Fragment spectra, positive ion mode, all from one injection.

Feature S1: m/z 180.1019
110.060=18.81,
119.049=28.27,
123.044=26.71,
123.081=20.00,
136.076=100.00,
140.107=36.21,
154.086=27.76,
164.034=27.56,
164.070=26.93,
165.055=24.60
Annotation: The ion is C10H14NO2+. (p = 1.00). RT = 6.6 min.
Peaks:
- 164.070 C9H10NO2+ loss of CH4
- 154.086 C8H12NO2+ loss of C2H2
- 136.076 C8H10NO+ loss of C2H4O
- 123.081 C8H11O+ loss of C2H3NO
- 123.044 C7H7O2+ loss of C3H7N
- 119.049 C8H7O+ loss of C2H7NO
- 110.060 C6H8NO+ loss of C4H6O

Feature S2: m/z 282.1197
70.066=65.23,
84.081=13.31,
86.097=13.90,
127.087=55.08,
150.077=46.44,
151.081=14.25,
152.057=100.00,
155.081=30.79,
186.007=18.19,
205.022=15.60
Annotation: C11H16N5O4+; most likely C11H15N5O4 as [M+H]+. No structure assigned. (p = 0.86). RT = 6.7 min.
Candidates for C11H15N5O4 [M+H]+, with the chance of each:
- 27% 1-Methyladenosine, Cn1cnc2c(ncn2C2OC(CO)C(O)C2O)c1=N
- 6% 8-Methyladenosine, Cc1nc2c(N)ncnc2n1C1OC(CO)C(O)C1O
- 4% N6-Methyladenosine, CNc1ncnc2c1ncn2C1OC(CO)C(O)C1O
- 63% other
Peaks:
- 155.081 C7H11N2O2+ loss of C4H5N3O2
- 152.057 C5H6N5O+ loss of C6H10O3
- 150.077 C6H8N5+ loss of C5H8O4
- 127.087 C6H11N2O+ loss of C5H5N3O3
- 86.097 C5H12N+ loss of C6H4N4O4
- 84.081 C5H10N+ loss of C6H6N4O4
- 70.066 C4H8N+

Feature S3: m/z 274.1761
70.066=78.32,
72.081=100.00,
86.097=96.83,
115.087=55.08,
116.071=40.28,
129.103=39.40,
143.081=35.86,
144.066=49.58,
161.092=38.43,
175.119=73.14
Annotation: C12H24N3O4+; most likely C12H23N3O4 as [M+H]+. No structure assigned. (p = 0.98). RT = 6.7 min.
Peaks:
- 161.092 C6H13N2O3+ loss of C6H11NO
- 144.066 C6H10NO3+ loss of C6H14N2O
- 143.081 C6H11N2O2+ loss of C6H13NO2
- 129.103 C6H13N2O+ loss of C6H11NO3
- 116.071 C5H10NO2+ loss of C7H14N2O2
- 115.087 C5H11N2O+ loss of C7H13NO3
- 86.097 C5H12N+ loss of C7H12N2O4
- 72.081 C4H10N+
- 70.066 C4H8N+

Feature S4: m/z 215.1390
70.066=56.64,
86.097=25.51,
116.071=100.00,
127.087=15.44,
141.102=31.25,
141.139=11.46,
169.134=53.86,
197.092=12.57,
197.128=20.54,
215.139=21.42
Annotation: The ion is C10H19N2O3+. Likely class: Carboxylic acids and derivatives. (p = 1.00). RT = 6.8 min.
Peaks:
- 215.139 C10H19N2O3+ precursor
- 197.128 C10H17N2O2+ loss of H2O
- 169.134 C9H17N2O+ loss of CH2O2
- 141.139 C8H17N2+ loss of C2H2O3
- 141.102 C7H13N2O+ loss of C3H6O2
- 127.087 C6H11N2O+ loss of C4H8O2
- 116.071 C5H10NO2+ loss of C5H9NO
- 86.097 C5H12N+ loss of C5H7NO3
- 70.066 C4H8N+ loss of C6H11NO3

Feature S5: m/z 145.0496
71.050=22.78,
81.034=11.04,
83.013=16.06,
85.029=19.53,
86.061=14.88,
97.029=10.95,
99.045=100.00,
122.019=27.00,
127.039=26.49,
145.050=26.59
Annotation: The ion is C6H9O4+. (p = 1.00). RT = 6.8 min.
Peaks:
- 145.050 C6H9O4+ precursor
- 127.039 C6H7O3+ loss of H2O
- 99.045 C5H7O2+ loss of CH2O2
- 97.029 C5H5O2+ loss of CH4O2
- 85.029 C4H5O2+ loss of C2H4O2
- 83.013 C4H3O2+ loss of C2H6O2
- 81.034 C5H5O+ loss of CH2O2 + H2O
- 71.050 C4H7O+ loss of C2H2O3

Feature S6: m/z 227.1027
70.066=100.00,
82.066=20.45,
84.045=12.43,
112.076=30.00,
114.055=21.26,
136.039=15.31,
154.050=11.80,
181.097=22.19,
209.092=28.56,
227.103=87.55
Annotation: The ion is C10H15N2O4+. Likely class: Carboxylic acids and derivatives. (p = 0.99). RT = 6.9 min.
Peaks:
- 227.103 C10H15N2O4+ precursor
- 209.092 C10H13N2O3+ loss of H2O
- 181.097 C9H13N2O2+ loss of CH2O2
- 154.050 C7H8NO3+ loss of C3H7NO
- 136.039 C7H6NO2+ loss of C3H9NO2
- 114.055 C5H8NO2+ loss of C5H7NO2
- 112.076 C6H10NO+ loss of C4H5NO3
- 84.045 C4H6NO+ loss of C6H9NO3
- 82.066 C5H8N+ loss of C5H7NO4
- 70.066 C4H8N+ loss of C6H7NO4

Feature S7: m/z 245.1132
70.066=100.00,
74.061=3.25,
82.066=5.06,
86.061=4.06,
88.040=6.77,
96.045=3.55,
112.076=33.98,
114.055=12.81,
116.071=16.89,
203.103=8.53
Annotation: C10H17N2O5+; most likely C10H16N2O5 as [M+H]+. No structure assigned. Likely class: Carboxylic acids and derivatives. (p = 0.98). RT = 6.9 min.
Candidates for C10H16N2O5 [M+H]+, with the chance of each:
- 9% CC(=O)N1CCCC1C(=O)NC(CO)C(=O)O (in silico)
- 3% Prolylglutamic acid, O=C(O)CCC(NC(=O)C1CCCN1)C(=O)O
- 88% other
Peaks:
- 203.103 C8H15N2O4+ loss of C2H2O
- 116.071 C5H10NO2+ loss of C5H7NO3
- 114.055 C5H8NO2+ loss of C5H9NO3
- 112.076 C6H10NO+ loss of C4H7NO4
- 88.040 C3H6NO2+ loss of C7H11NO3
- 86.061 C4H8NO+ loss of C6H9NO4
- 82.066 C5H8N+ loss of C5H9NO5
- 70.066 C4H8N+ loss of C6H9NO5

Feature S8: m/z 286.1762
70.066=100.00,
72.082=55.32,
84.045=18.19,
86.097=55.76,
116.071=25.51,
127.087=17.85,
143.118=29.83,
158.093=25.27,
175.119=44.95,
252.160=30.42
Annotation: C13H24N3O4+; most likely C13H23N3O4 as [M+H]+. No structure assigned. (p = 0.94). RT = 6.9 min.
Peaks:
- 158.093 C6H12N3O2+ loss of C7H12O2
- 143.118 C7H15N2O+ loss of C6H9NO3
- 127.087 C6H11N2O+ loss of C7H13NO3
- 116.071 C5H10NO2+ loss of C8H14N2O2
- 86.097 C5H12N+
- 84.045 C4H6NO+
- 72.082 C4H10N+
- 70.066 C4H8N+

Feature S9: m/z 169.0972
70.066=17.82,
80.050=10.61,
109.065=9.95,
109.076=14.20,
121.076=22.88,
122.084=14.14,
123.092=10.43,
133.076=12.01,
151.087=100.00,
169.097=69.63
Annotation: The ion is C8H13N2O2+. (p = 1.00). RT = 6.9 min.
Candidates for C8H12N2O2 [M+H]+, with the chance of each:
- 54% Cyclo(-Ala-Pro), CC1N=C(O)C2CCCN2C1=O
- 3% N-ethenyl-N-[2-[ethenyl(formyl)amino]ethyl]formamide, C=CN(C=O)CCN(C=C)C=O
- 3% 3-[2-[[(Z)-3-oxoprop-1-enyl]amino]ethylamino]prop-2-enal, O=CC=CNCCNC=CC=O
- 40% other
Peaks:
- 169.097 C8H13N2O2+ precursor
- 151.087 C8H11N2O+ loss of H2O
- 133.076 C8H9N2+ loss of 2 H2O
- 123.092 C7H11N2+ loss of CH2O2
- 122.084 C7H10N2+•
- 121.076 C7H9N2+ loss of CH4O2
- 109.076 C6H9N2+ loss of C2H4O2
- 109.065 C7H9O+ loss of CH4N2O
- 80.050 C5H6N+ loss of C3H7NO2
- 70.066 C4H8N+ loss of C4H5NO2

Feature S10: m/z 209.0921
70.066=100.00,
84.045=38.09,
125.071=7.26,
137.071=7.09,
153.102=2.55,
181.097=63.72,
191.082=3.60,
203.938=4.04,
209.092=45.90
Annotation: The ion is C10H13N2O3+. Likely class: Carboxylic acids and derivatives. (p = 1.00). RT = 7.0 min.
Peaks:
- 209.092 C10H13N2O3+ precursor
- 181.097 C9H13N2O2+ loss of CO
- 137.071 C7H9N2O+ loss of C3H4O2
- 125.071 C6H9N2O+ loss of C4H4O2
- 84.045 C4H6NO+ loss of C6H7NO2
- 70.066 C4H8N+ loss of C6H5NO3

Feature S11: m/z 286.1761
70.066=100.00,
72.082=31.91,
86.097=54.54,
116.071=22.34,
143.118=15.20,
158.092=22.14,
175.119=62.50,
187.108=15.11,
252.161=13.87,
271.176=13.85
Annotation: C13H24N3O4+; most likely C13H23N3O4 as [M+H]+. No structure assigned. (p = 0.97). RT = 7.1 min.
Peaks:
- 187.108 C8H15N2O3+ loss of C5H9NO
- 158.092 C6H12N3O2+ loss of C7H12O2
- 143.118 C7H15N2O+ loss of C6H9NO3
- 116.071 C5H10NO2+ loss of C8H14N2O2
- 86.097 C5H12N+
- 72.082 C4H10N+
- 70.066 C4H8N+

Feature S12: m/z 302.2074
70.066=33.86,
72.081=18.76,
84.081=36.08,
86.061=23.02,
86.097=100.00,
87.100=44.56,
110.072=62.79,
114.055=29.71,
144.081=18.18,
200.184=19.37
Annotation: C14H28N3O4+; most likely C14H27N3O4 as [M+H]+. No structure assigned. (p = 0.97). RT = 7.2 min.
Peaks:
- 144.081 C10H10N+ loss of C4H18N2O4
- 114.055 C5H8NO2+ loss of C9H20N2O2
- 110.072 C5H8N3+ loss of C9H20O4
- 86.097 C5H12N+
- 86.061 C4H8NO+
- 84.081 C5H10N+
- 72.081 C4H10N+
- 70.066 C4H8N+

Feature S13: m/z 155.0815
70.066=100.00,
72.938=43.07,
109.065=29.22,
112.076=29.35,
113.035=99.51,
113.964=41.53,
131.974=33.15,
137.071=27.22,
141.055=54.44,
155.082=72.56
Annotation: The ion is C7H11N2O2+. Possibly formed in the source. (p = 1.00). RT = 7.2 min.
Peaks:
- 155.082 C7H11N2O2+ precursor
- 137.071 C7H9N2O+ loss of H2O
- 113.035 C4H5N2O2+ loss of C3H6
- 112.076 C6H10NO+ loss of HNCO
- 70.066 C4H8N+ loss of C3H3NO2

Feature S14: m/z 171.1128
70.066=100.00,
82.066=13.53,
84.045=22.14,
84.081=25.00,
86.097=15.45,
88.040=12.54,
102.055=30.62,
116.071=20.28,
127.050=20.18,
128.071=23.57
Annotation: The ion is C8H15N2O2+. (p = 0.99). RT = 7.3 min.
Peaks:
- 128.071 C6H10NO2+ loss of C2H5N
- 127.050 C5H7N2O2+ loss of C3H8
- 116.071 C5H10NO2+ loss of C3H5N
- 102.055 C4H8NO2+ loss of C4H7N
- 88.040 C3H6NO2+ loss of C5H9N
- 86.097 C5H12N+ loss of C3H3NO2
- 84.081 C5H10N+ loss of C3H5NO2
- 84.045 C4H6NO+ loss of C4H9NO
- 82.066 C5H8N+ loss of C3H7NO2
- 70.066 C4H8N+ loss of C4H7NO2

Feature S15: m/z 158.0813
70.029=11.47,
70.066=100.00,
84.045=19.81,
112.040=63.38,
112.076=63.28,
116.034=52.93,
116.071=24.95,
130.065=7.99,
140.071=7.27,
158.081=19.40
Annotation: C7H12NO3+; most likely C7H11NO3 as [M+H]+. No structure assigned. (p = 0.92). RT = 7.3 min.
Candidates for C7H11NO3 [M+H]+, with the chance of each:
- 46% N-acetylproline, CC(=O)N1CCCC1C(=O)O
- 3% 2-(but-3-enoylamino)propanoic acid, C=CCC(=O)NC(C)C(=O)O
- 51% other
Peaks:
- 158.081 C7H12NO3+ precursor
- 140.071 C7H10NO2+ loss of H2O
- 116.071 C5H10NO2+ loss of C2H2O
- 116.034 C4H6NO3+ loss of C3H6
- 112.076 C6H10NO+ loss of CH2O2
- 112.040 C5H6NO2+ loss of C2H6O
- 84.045 C4H6NO+ loss of C3H6O2
- 70.066 C4H8N+ loss of C3H4O3
- 70.029 C3H4NO+ loss of C4H8O2

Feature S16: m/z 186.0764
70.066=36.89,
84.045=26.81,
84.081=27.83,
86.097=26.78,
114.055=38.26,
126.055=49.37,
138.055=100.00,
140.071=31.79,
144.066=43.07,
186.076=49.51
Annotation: The ion is C8H12NO4+. (p = 1.00). RT = 7.3 min.
Peaks:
- 186.076 C8H12NO4+ precursor
- 144.066 C6H10NO3+ loss of C2H2O
- 140.071 C7H10NO2+ loss of CH2O2
- 138.055 C7H8NO2+ loss of CH4O2
- 126.055 C6H8NO2+ loss of C2H4O2
- 114.055 C5H8NO2+ loss of C3H4O2
- 86.097 C5H12N+ loss of C3O4
- 84.081 C5H10N+ loss of C3H2O4
- 84.045 C4H6NO+ loss of C4H6O3
- 70.066 C4H8N+ loss of C4H4O4

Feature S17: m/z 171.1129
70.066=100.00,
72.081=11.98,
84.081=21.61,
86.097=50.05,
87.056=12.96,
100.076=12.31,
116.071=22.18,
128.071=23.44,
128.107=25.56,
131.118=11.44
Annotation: The ion is C8H15N2O2+. (p = 0.99). RT = 7.4 min.
Peaks:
- 128.107 C7H14NO+ loss of HNCO
- 128.071 C6H10NO2+ loss of C2H5N
- 116.071 C5H10NO2+ loss of C3H5N
- 100.076 C5H10NO+ loss of C3H5NO
- 87.056 C3H7N2O+ loss of C5H8O
- 86.097 C5H12N+ loss of C3H3NO2
- 84.081 C5H10N+ loss of C3H5NO2
- 72.081 C4H10N+ loss of C4H5NO2
- 70.066 C4H8N+ loss of C4H7NO2

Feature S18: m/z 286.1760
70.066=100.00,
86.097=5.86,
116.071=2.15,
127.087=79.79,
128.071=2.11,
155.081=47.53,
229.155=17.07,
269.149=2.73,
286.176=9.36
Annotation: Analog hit: diprotin A | CCC(C)C(N)C(=O)N1CCCC1C(=O)NC(C(=O)O)C(C)CC | [M+H]+ | delta -56.0626 | -C4H8. So [M+H]+ of C13H23N3O4. The scaffold is a hypothesis. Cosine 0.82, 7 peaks. RT = 7.5 min.
Peaks:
- 286.176 C13H24N3O4+ precursor
- 229.155 C11H21N2O3+ loss of C2H3NO
- 155.081 C7H11N2O2+ loss of C6H13NO2
- 127.087 C6H11N2O+ loss of C7H13NO3
- 116.071 C5H10NO2+ loss of C8H14N2O2
- 86.097 C5H12N+
- 70.066 C4H8N+

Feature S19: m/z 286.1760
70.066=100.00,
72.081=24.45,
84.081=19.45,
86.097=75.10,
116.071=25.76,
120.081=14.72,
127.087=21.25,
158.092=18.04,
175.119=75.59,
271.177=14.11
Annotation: C13H24N3O4+; most likely C13H23N3O4 as [M+H]+. No structure assigned. (p = 0.97). RT = 7.5 min.
Peaks:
- 158.092 C6H12N3O2+ loss of C7H12O2
- 127.087 C6H11N2O+ loss of C7H13NO3
- 120.081 C8H10N+ loss of C5H14N2O4
- 116.071 C5H10NO2+ loss of C8H14N2O2
- 86.097 C5H12N+
- 84.081 C5H10N+
- 72.081 C4H10N+
- 70.066 C4H8N+

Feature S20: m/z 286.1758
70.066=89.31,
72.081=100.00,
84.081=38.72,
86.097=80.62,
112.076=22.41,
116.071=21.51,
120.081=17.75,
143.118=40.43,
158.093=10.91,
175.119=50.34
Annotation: C13H24N3O4+; most likely C13H23N3O4 as [M+H]+. No structure assigned. (p = 0.93). RT = 7.6 min.
Peaks:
- 158.093 C6H12N3O2+ loss of C7H12O2
- 143.118 C7H15N2O+ loss of C6H9NO3
- 120.081 C8H10N+ loss of C5H14N2O4
- 116.071 C5H10NO2+ loss of C8H14N2O2
- 112.076 C6H10NO+ loss of C7H14N2O3
- 86.097 C5H12N+
- 84.081 C5H10N+
- 72.081 C4H10N+
- 70.066 C4H8N+

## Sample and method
Organism or sample type: Streptomyces clavuligerus
Instrument: Q Exactive
Genotype: nocE overexpression
Extract: methanol
Data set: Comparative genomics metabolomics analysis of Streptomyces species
